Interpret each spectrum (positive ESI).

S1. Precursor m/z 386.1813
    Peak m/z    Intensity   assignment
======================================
    201.1276           17   C14H17O+
    243.1382           16  C16H19O2+
    245.1168           21  C15H17O3+
    273.1114           16  C16H17O4+
    277.1434           10  C16H21O4+
    287.1274           22 C17H19O4+ loss of CH9NO4
    287.1640           19
    305.1377           46 C17H21O5+ loss of CH7NO3
    305.1730           12
    315.1225           22 C18H19O5+ loss of H9NO3
    315.1584           17
    323.1118           13 C16H19O7+ loss of C2H9NO
    323.1488           32 C17H23O6+ loss of CH5NO2
    333.1326           60 C18H21O6+ loss of 2 H2O + NH3
    333.1701           45
    351.1438          100 C18H23O7+ loss of H2O + NH3
    351.1807           24
    369.1542           68 C18H25O8+ loss of NH3
C18H28NO8+; most likely C18H24O8 as [M+NH4]+. No structure assigned. (p = 0.96). Retention time: 4.5 min.

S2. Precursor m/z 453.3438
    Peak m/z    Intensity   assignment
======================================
    100.1120           14    C6H14N+
    114.0913            9   C6H12NO+
    117.1388            2   C6H17N2+
    195.1493            2 C11H19N2O+
    196.1696           12  C12H22NO+
    209.1649            2 C12H21N2O+
    210.1488            3 C12H20NO2+
    213.1961           17 C12H25N2O+
    223.1442            3 C12H19N2O2+
    226.1915            2 C12H24N3O+
    308.2695            3 C18H34N3O+
    309.2531            4 C18H33N2O2+
    322.2487           10 C18H32N3O2+
    326.2801           16 C18H36N3O2+
    339.2756            3 C18H35N4O2+
    340.2579            2 C18H34N3O3+
    435.3329           35 C24H43N4O3+ loss of H2O
    453.3433          100 C24H45N4O4+ (precursor)
C24H45N4O4+; most likely C24H44N4O4 as [M+H]+. No structure assigned. Class: Lactams. (p = 0.99). Retention time: 4.6 min.
Chance of each structure for C24H44N4O4 [M+H]+: O=C1CCCCCNC(=O)CCCCCNC(=O)CCCCC(=O)NCCCCCCN1 (in silico) 0.09 | O=C1CCCCC(=O)NCCCCCCNC(=O)CCCCC(=O)NCCCCCCN1 0.08 | O=C1CCCCCNC(=O)CCCCCNC(=O)CCCCCNC(=O)CCCCCN1 0.06 | something else 0.77

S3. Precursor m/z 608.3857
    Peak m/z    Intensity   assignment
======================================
     87.0442           20    C4H7O2+
     89.0598          100    C4H9O2+
    133.0860           66   C6H13O3+
    177.1127           19   C8H17O4+
    591.3558            6
Formula C26H54O14, ion [M+NH4]+. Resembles HO-PEG13-OH (OCCOCCOCCOCCOCCOCCOCCOCCOCCOCCOCCOCCOCCO) but not peak for peak; possibly an isomer. Retention time: 4.6 min.

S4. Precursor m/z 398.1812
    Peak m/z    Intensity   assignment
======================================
    229.1223           15  C15H17O2+
    255.1385           12  C17H19O2+
    271.1330           16  C17H19O3+
    273.1479           11  C17H21O3+
    281.1536           11
    289.1434           13  C17H21O4+
    299.1272           25 C18H19O4+ loss of CH9NO4
    299.1638           21
    317.1385           40 C18H21O5+ loss of CH7NO3
    317.1753           19
    327.1595           24
    335.1490           29 C18H23O6+ loss of CH5NO2
    345.1326           45 C19H21O6+ loss of 2 H2O + NH3
    345.1703           38
    363.1436          100 C19H23O7+ loss of H2O + NH3
    363.1812           32
    381.1519           65
    381.1924           16
C19H28NO8+; most likely C19H24O8 as [M+NH4]+. No structure assigned. (p = 0.97). Retention time: 4.6 min.

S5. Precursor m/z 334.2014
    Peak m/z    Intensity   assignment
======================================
     81.0700            2      C6H9+
     82.0654            5     C5H8N+
     91.0544            2      C7H7+
     94.0651            3     C6H8N+
    119.0856            2     C9H11+
    132.0806            2    C9H10N+
    140.0706           10  C7H10NO2+
    178.0862            2 C10H12NO2+
    270.1852            4 C18H24NO+ loss of CH2O2 + H2O
    274.1799            3 C17H24NO2+ loss of C2H4O2
    288.1630            2
    288.1958            5 C18H26NO2+ loss of CH2O2
    298.1811            2 C19H24NO2+ loss of 2 H2O
    316.1562            6
    316.1913            7 C19H26NO3+ loss of H2O
    316.2274            2
    317.1445            2
    334.2013          100 C19H28NO4+ (precursor)
Ion formula C19H28NO4+; adduct and structure open. (p = 0.99). Retention time: 4.8 min.

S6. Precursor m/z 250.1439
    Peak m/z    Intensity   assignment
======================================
    110.0601            5    C6H8NO+
    138.0550           79   C7H8NO2+
    188.1071            5 C12H14NO+ loss of C2H6O2
    204.1384            3
    206.1177           37 C12H16NO2+ loss of C2H4O
    232.1330            3 C14H18NO2+ loss of H2O
    250.1437          100 C14H20NO3+ (precursor)
Ion formula C14H20NO3+; adduct and structure open. (p = 0.99). Retention time: 4.8 min.

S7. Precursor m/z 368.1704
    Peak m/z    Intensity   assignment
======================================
    241.1224           12  C16H17O2+
    243.1383           12  C16H19O2+
    245.1166           14  C15H17O3+
    259.1329           16  C16H19O3+
    269.1159           18 C17H17O3+ loss of CH9NO4
    269.1535           13
    287.1279           40 C17H19O4+ loss of CH7NO3
    287.1638           21
    297.1487           11
    305.1387           34 C17H21O5+ loss of CH5NO2
    315.1222           32 C18H19O5+ loss of 2 H2O + NH3
    315.1591           32
    333.1329           86 C18H21O6+ loss of H2O + NH3
    333.1693           40
    350.1626           11
    351.1440          100 C18H23O7+ loss of NH3
    351.1812           30
    368.1710           29 C18H26NO7+ (precursor)
C18H26NO7+; most likely C18H22O7 as [M+NH4]+. No structure assigned. (p = 0.98). Retention time: 4.8 min.

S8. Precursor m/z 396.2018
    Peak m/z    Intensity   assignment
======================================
    255.1385           23  C17H19O2+
    269.1167           16  C17H17O3+
    269.1529           25  C18H21O2+
    271.1328           17  C17H19O3+
    297.1483           42 C19H21O3+ loss of CH9NO4
    301.1428           21 C18H21O4+ loss of C2H9NO3
    315.1227           30 C18H19O5+ loss of C2H11NO2
    315.1592           47 C19H23O4+ loss of CH7NO3
    325.1421           23 C20H21O4+ loss of H9NO3
    333.1335           25 C18H21O6+ loss of C2H9NO
    333.1668           23
    343.1169           20
    343.1543           77 C20H23O5+ loss of 2 H2O + NH3
    361.1279           60
    361.1653          100 C20H25O6+ loss of H2O + NH3
    379.1380           64
    379.1765           82 C20H27O7+ loss of NH3
    396.2029           19 C20H30NO7+ (precursor)
C20H30NO7+; most likely C20H26O7 as [M+NH4]+. No structure assigned. (p = 0.98). Retention time: 4.8 min.

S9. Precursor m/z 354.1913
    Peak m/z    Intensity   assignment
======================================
    213.1275           14   C15H17O+
    217.1223           12  C14H17O2+
    231.1382           16  C15H19O2+
    255.1374           24 C17H19O2+ loss of CH9NO4
    259.1325           15 C16H19O3+ loss of C2H9NO3
    273.1123           20 C16H17O4+ loss of C2H11NO2
    273.1483           42 C17H21O3+ loss of CH7NO3
    283.1329           17 C18H19O3+ loss of H9NO3
    291.1226           38 C16H19O5+ loss of C2H9NO
    291.1592           28 C17H23O4+ loss of CH5NO2
    301.1067           13
    301.1433           58 C18H21O4+ loss of 2 H2O + NH3
    319.1175           34
    319.1541          100 C18H23O5+ loss of H2O + NH3
    336.1804           15 C18H26NO5+ loss of H2O
    337.1277           54
    337.1649           91 C18H25O6+ loss of NH3
    354.1957           33
Ion formula C18H28NO6+; adduct and structure open. (p = 1.00). Retention time: 4.9 min.

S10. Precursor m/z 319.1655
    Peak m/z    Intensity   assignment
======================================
    145.1013            4    C11H13+
    157.1015            6    C12H13+
    159.1169            4    C12H15+
    171.1159            6    C13H15+
    173.0966            4   C12H13O+
    187.1117            5   C13H15O+
    202.1227           89  C13H16NO+
    213.1278            5   C15H17O+
    227.1432            6 C16H19O+ loss of CH4N2O3
    228.1383            5 C15H18NO+ loss of C2H5NO3
    231.1381            4 C15H19O2+ loss of C2H4N2O2
    255.1372            8
    273.1498            5
    274.1437           85 C16H20NO3+ loss of CH3NO
    283.1334            6
    301.1454           13
    302.1385           69 C17H20NO4+ loss of NH3
    319.1636          100 C17H23N2O4+ (precursor)
Best ion formula, uncertain: C17H23N2O4+. (p = 0.80). Retention time: 4.9 min.

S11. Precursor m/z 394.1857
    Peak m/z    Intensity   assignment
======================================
    267.1382            7  C18H19O2+
    269.1545           12  C18H21O2+
    285.1481           18  C18H21O3+
    295.1329           19 C19H19O3+ loss of CH9NO4
    313.1425           43 C19H21O4+ loss of CH7NO3
    315.1602            7 C19H23O4+ loss of CH5NO3
    331.1173            6 C18H19O6+ loss of C2H9NO
    331.1546           28 C19H23O5+ loss of CH5NO2
    341.1386           26 C20H21O5+ loss of 2 H2O + NH3
    341.1754           18
    358.1671            7
    359.1112           11
    359.1493           80 C20H23O6+ loss of H2O + NH3
    359.1879           19
    376.1810           22
    376.2504            7
    377.1597          100 C20H25O7+ loss of NH3
    394.1851           34 C20H28NO7+ (precursor)
C20H28NO7+; most likely C20H24O7 as [M+NH4]+. No structure assigned. (p = 0.95). Retention time: 5.0 min.

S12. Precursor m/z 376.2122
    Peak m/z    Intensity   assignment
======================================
     93.0700            1      C7H9+
    107.0855            4     C8H11+
    109.0648            1     C7H9O+
    125.0959            1    C8H13O+
    153.0910            2   C9H13O2+
    206.1177           19 C12H16NO2+
    298.1801            2 C19H24NO2+ loss of C2H6O3
    314.2127            1
    316.1922            2
    332.2224            4 C20H30NO3+ loss of CO2
    340.1913            2 C21H26NO3+ loss of 2 H2O
    341.1412            1
    358.2031           11
    359.1532            1
    376.2115          100 C21H30NO5+ (precursor)
Ion formula C21H30NO5+; adduct and structure open. (p = 1.00). Retention time: 5.0 min.

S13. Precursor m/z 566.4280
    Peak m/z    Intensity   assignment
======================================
     96.0808            4    C6H10N+
    100.1121           11    C6H14N+
    114.0914           12   C6H12NO+
    196.1697           13  C12H22NO+
    209.1650            7 C12H21N2O+
    213.1962           16 C12H25N2O+
    223.1442            3 C12H19N2O2+
    230.2227            2 C12H28N3O+
    308.2689            3 C18H34N3O+
    309.2533            8 C18H33N2O2+
    322.2483            3 C18H32N3O2+
    326.2802           12 C18H36N3O2+
    421.3531            2 C24H45N4O2+
    435.3329            8 C24H43N4O3+
    439.3643            9 C24H47N4O3+
    453.3438            2 C24H45N4O4+
    548.4171           25 C30H54N5O4+ loss of H2O
    566.4278          100 C30H56N5O5+ (precursor)
C30H56N5O5+; most likely C30H55N5O5 as [M+H]+. No structure assigned. (p = 0.95). Retention time: 5.0 min.

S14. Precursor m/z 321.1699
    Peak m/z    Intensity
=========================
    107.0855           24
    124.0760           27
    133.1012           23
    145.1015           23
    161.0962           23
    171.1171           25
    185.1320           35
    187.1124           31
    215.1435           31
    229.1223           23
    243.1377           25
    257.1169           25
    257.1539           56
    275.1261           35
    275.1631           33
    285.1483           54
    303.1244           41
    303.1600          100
No confident match or formula. Retention time: 5.0 min.

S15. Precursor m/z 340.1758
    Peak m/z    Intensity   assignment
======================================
     93.0700           15      C7H9+
    135.0805            9    C9H11O+
    157.1013           11    C12H13+
    215.1432            9   C15H19O+
    231.1382           18  C15H19O2+
    241.1225           10 C16H17O2+ loss of CH9NO4
    243.1383            9 C16H19O2+ loss of CH7NO4
    259.1330           30 C16H19O3+ loss of CH7NO3
    277.1429           80 C16H21O4+ loss of CH5NO2
    287.1278           28 C17H19O4+ loss of 2 H2O + NH3
    287.1638           20
    305.1380           96 C17H21O5+ loss of H2O + NH3
    305.1742           21
    322.1676            9
    323.1122           13
    323.1488          100 C17H23O6+ loss of NH3
    323.1849           14
    340.1766           31 C17H26NO6+ (precursor)
C17H26NO6+; most likely C17H22O6 as [M+NH4]+. No structure assigned. (p = 0.98). Retention time: 5.1 min.

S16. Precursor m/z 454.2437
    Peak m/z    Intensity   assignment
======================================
    114.0550           28   C5H8NO2+
    148.1121            9   C10H14N+
    176.1071           13  C11H14NO+
    178.1226           35  C11H16NO+
    194.1176           32 C11H16NO2+
    206.1178           38 C12H16NO2+
    224.1284          100 C12H18NO3+
    232.1340            9 C14H18NO2+
    234.1495           13 C14H20NO2+
    355.1538            7 C21H23O5+ loss of C2H13NO3
    373.1652            9 C21H25O6+ loss of C2H11NO2
    383.1473            7
    401.1594           10
    401.1986            7
    419.1673           22
    436.2324           42 C23H34NO7+ loss of H2O
    437.1853           10
    454.2446           80 C23H36NO8+ (precursor)
Ion formula C23H36NO8+; adduct and structure open. (p = 0.93). Retention time: 5.1 min.

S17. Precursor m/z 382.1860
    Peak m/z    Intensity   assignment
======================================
    213.1277           13   C15H17O+
    231.1377           14  C15H19O2+
    255.1376           26  C17H19O2+
    257.1534           16  C17H21O2+
    273.1481           18  C17H21O3+
    283.1323           29 C18H19O3+ loss of CH9NO4
    301.1429           54 C18H21O4+ loss of CH7NO3
    301.1795           16
    305.1363           13
    319.1526           39 C18H23O5+ loss of CH5NO2
    329.1377           44 C19H21O5+ loss of 2 H2O + NH3
    329.1753           27
    347.1488          100 C19H23O6+ loss of H2O + NH3
    347.1864           31
    365.1222           13
    365.1595           98 C19H25O7+ loss of NH3
    365.1970           14
    382.1873           33 C19H28NO7+ (precursor)
Ion formula C19H28NO7+; adduct and structure open. (p = 1.00). Retention time: 5.2 min.

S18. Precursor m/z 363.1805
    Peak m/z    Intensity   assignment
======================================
    107.0857            8     C8H11+
    119.0854            8     C9H11+
    199.1115            8   C14H15O+
    225.1278           10   C16H17O+
    229.1225            8  C15H17O2+
    239.1429            9   C17H19O+
    257.1532            9  C17H21O2+
    271.1328           11 C17H19O3+ loss of C3H8O3
    281.1536           16 C19H21O2+ loss of CH6O4
    285.1483           11 C18H21O3+ loss of C2H6O3
    299.1275           11 C18H19O4+ loss of C2H8O2
    299.1642           20 C19H23O3+ loss of CH2O2 + H2O
    317.1386            7 C18H21O5+ loss of C2H6O
    317.1765           13
    327.1594           18 C20H23O4+ loss of 2 H2O
    345.1332           21
    345.1711           33 C20H25O5+ loss of H2O
    363.1821          100 C20H27O6+ (precursor)
Ion formula C20H27O6+; adduct and structure open. (p = 1.00). Retention time: 5.2 min.

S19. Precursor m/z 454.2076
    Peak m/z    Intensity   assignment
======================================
    253.1229           11
    309.1492           11  C20H21O3+
    309.1846           11  C21H25O2+
    327.1580           20  C20H23O4+
    337.1442           20  C21H21O4+
    337.1800           11
    355.1538           36 C21H23O5+ loss of CH9NO4
    355.1913           13
    357.1692           11 C21H25O5+ loss of CH7NO4
    373.1646           36 C21H25O6+ loss of CH7NO3
    383.1462           13
    383.1863           27
    391.1740           27 C21H27O7+ loss of CH5NO2
    401.1523           48
    401.1980           38
    419.1687          100 C22H27O8+ loss of H2O + NH3
    437.1829           64
    454.2011           32
C22H32NO9+; most likely C22H28O9 as [M+NH4]+. No structure assigned. (p = 0.95). Retention time: 5.2 min.

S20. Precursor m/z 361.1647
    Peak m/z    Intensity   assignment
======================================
    105.0698            4      C8H9+
    133.1011            3    C10H13+
    171.1171            6    C13H15+
    187.1117            3   C13H15O+
    197.1326            3    C15H17+
    199.1116            3   C14H15O+
    213.1280            4   C15H17O+
    237.1274            8   C17H17O+
    241.1221            4  C16H17O2+
    255.1377            7  C17H19O2+
    269.1533           10 C18H21O2+ loss of C2H4O4
    297.1482           16 C19H21O3+ loss of CH2O2 + H2O
    315.1582           14 C19H23O4+ loss of CH2O2
    325.1429           10 C20H21O4+ loss of 2 H2O
    325.1795            6
    343.1550           21 C20H23O5+ loss of H2O
    343.1942            8
    361.1647          100 C20H25O6+ (precursor)
Ion formula C20H25O6+; adduct and structure open. (p = 1.00). Retention time: 5.2 min.

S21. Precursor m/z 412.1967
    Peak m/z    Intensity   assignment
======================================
    269.1532           10  C18H21O2+
    285.1473           12  C18H21O3+
    289.1434           10  C17H21O4+
    303.1589           15  C18H23O4+
    313.1428           26 C19H21O4+ loss of CH9NO4
    313.1798           13
    315.1606           15
    317.1381           11 C18H21O5+ loss of C2H9NO3
    331.1538           39 C19H23O5+ loss of CH7NO3
    335.1478           10 C18H23O6+ loss of C2H7NO2
    341.1393           14 C20H21O5+ loss of H9NO3
    341.1756           17
    349.1628           28
    359.1489           54 C20H23O6+ loss of 2 H2O + NH3
    359.1863           31
    377.1596          100 C20H25O7+ loss of H2O + NH3
    377.1971           15
    395.1711           51 C20H27O8+ loss of NH3
C20H30NO8+; most likely C20H26O8 as [M+NH4]+. No structure assigned. (p = 0.97). Retention time: 5.3 min.

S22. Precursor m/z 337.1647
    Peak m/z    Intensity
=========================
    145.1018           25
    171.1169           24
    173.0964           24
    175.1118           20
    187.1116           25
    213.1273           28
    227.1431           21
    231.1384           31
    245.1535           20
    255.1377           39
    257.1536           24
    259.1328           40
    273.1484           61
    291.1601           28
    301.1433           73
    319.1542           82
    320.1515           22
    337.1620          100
Unknown. Retention time: 5.4 min.

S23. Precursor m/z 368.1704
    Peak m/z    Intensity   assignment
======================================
    157.1014           14    C12H13+
    185.1326           14    C14H17+
    231.1386           14  C15H19O2+
    241.1229           19  C16H17O2+
    259.1334           21  C16H19O3+
    269.1208           16
    269.1520           25
    287.1277           49 C17H19O4+ loss of CH7NO3
    287.1637           30
    297.1477           18
    305.1384           63 C17H21O5+ loss of CH5NO2
    315.1221           26 C18H19O5+ loss of 2 H2O + NH3
    315.1586           55
    333.1328           98 C18H21O6+ loss of H2O + NH3
    333.1698           81
    351.1436          100 C18H23O7+ loss of NH3
    351.1810           49
    368.1683           34 C18H26NO7+ (precursor)
C18H26NO7+; most likely C18H22O7 as [M+NH4]+. No structure assigned. (p = 0.97). Retention time: 5.4 min.

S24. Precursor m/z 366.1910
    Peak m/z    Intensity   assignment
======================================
    239.1431           10   C17H19O+
    243.1377           11  C16H19O2+
    257.1539           16  C17H21O2+
    267.1372           17 C18H19O2+ loss of CH9NO4
    271.1323            9 C17H19O3+ loss of C2H9NO3
    285.1485           42 C18H21O3+ loss of CH7NO3
    289.1434           10 C17H21O4+ loss of C2H7NO2
    295.1323           10 C19H19O3+ loss of H9NO3
    303.1227           11 C17H19O5+ loss of C2H9NO
    303.1591           26 C18H23O4+ loss of CH5NO2
    313.1433           32 C19H21O4+ loss of 2 H2O + NH3
    331.1169           19
    331.1536          100 C19H23O5+ loss of H2O + NH3
    348.1477           13
    348.1832           18
    349.1273           29
    349.1652           96 C19H25O6+ loss of NH3
    366.1939           42 C19H28NO6+ (precursor)
Ion formula C19H28NO6+; adduct and structure open. (p = 1.00). Retention time: 5.4 min.

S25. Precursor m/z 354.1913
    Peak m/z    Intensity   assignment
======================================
    171.1168           10    C13H15+
    185.1330           12    C14H17+
    213.1274           13   C15H17O+
    217.1222           11  C14H17O2+
    231.1392           13
    245.1542           13  C16H21O2+
    255.1381           18 C17H19O2+ loss of CH9NO4
    259.1318           11 C16H19O3+ loss of C2H9NO3
    273.1483           45 C17H21O3+ loss of CH7NO3
    291.1221           10 C16H19O5+ loss of C2H9NO
    291.1590           26 C17H23O4+ loss of CH5NO2
    301.1429           39 C18H21O4+ loss of 2 H2O + NH3
    301.2124           17
    319.1174           22
    319.1539          100 C18H23O5+ loss of H2O + NH3
    337.1271           38
    337.1648           66 C18H25O6+ loss of NH3
    354.1924           18 C18H28NO6+ (precursor)
C18H28NO6+; most likely C18H24O6 as [M+NH4]+. No structure assigned. (p = 0.98). Retention time: 5.4 min.

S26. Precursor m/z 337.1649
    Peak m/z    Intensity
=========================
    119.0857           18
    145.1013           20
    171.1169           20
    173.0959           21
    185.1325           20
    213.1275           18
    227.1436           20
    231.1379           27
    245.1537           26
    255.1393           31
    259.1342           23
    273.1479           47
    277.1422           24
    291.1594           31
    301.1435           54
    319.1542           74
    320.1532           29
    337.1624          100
Unassigned. Retention time: 5.5 min.

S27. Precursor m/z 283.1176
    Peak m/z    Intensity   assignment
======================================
     79.0544            5      C6H7+
     81.0701           22      C6H9+
     99.0805           26    C6H11O+
    117.0909            9   C6H13O2+
    149.0234          100    C8H5O3+
    167.0342           10    C8H7O4+
    219.1386            5
    247.1332            4
    265.1069           46 C14H17O5+ loss of H2O
    265.1427            5
    266.1426            4
    283.1177            5 C14H19O6+ (precursor)
C14H19O6+; most likely C14H18O6 as [M+H]+. No structure assigned. (p = 0.99). Retention time: 5.5 min.
Chance of each structure for C14H18O6 [M+H]+: 4-[2,2-bis(hydroxymethyl)butoxycarbonyl]benzoic acid, CCC(CO)(CO)COC(=O)c1ccc(C(=O)O)cc1 0.30 | 2-[2,2-bis(hydroxymethyl)butoxycarbonyl]benzoic acid, CCC(CO)(CO)COC(=O)c1ccccc1C(=O)O 0.03 | something else 0.67

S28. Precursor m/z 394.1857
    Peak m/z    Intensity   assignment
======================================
    171.1170           12    C13H15+
    267.1373           13  C18H19O2+
    269.1548           16  C18H21O2+
    285.1490           15  C18H21O3+
    295.1324           18 C19H19O3+ loss of CH9NO4
    295.1683           13
    299.1271           12 C18H19O4+ loss of C2H9NO3
    313.1430           34 C19H21O4+ loss of CH7NO3
    313.1796           20
    331.1543           36 C19H23O5+ loss of CH5NO2
    341.1372           28 C20H21O5+ loss of 2 H2O + NH3
    341.1745           25
    359.1491           80 C20H23O6+ loss of H2O + NH3
    359.1864           24
    376.1768           14 C20H26NO6+ loss of H2O
    377.1590          100 C20H25O7+ loss of NH3
    377.1975           14
    394.1859           30 C20H28NO7+ (precursor)
Ion formula C20H28NO7+; adduct and structure open. (p = 1.00). Retention time: 5.5 min.

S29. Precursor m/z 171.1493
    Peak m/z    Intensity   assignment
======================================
     83.0857           12 C6H11+ loss of C3H8N2O
     89.0710           75 C3H9N2O+ loss of C6H10
    171.1493          100 C9H19N2O+ (precursor)
C9H19N2O+; most likely C9H18N2O as [M+H]+. No structure assigned. (p = 0.93). Retention time: 5.6 min.
Chance of each structure for C9H18N2O [M+H]+: 2-amino-N-cyclohexylpropanamide, CC(N)C(=O)NC1CCCCC1 0.08 | 2-(methylamino)-N-(1-methylcyclopentyl)acetamide, CNCC(=O)NC1(C)CCCC1 0.04 | 1-Cyclohexyl-3-ethylurea, CCNC(=O)NC1CCCCC1 0.04 | something else 0.84

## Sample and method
Source given for the study: environmental samples
MS platform: Q Exactive
Sample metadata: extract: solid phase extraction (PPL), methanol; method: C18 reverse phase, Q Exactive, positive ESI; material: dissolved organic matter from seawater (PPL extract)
Project: Lab ETNP 2017 and 2018
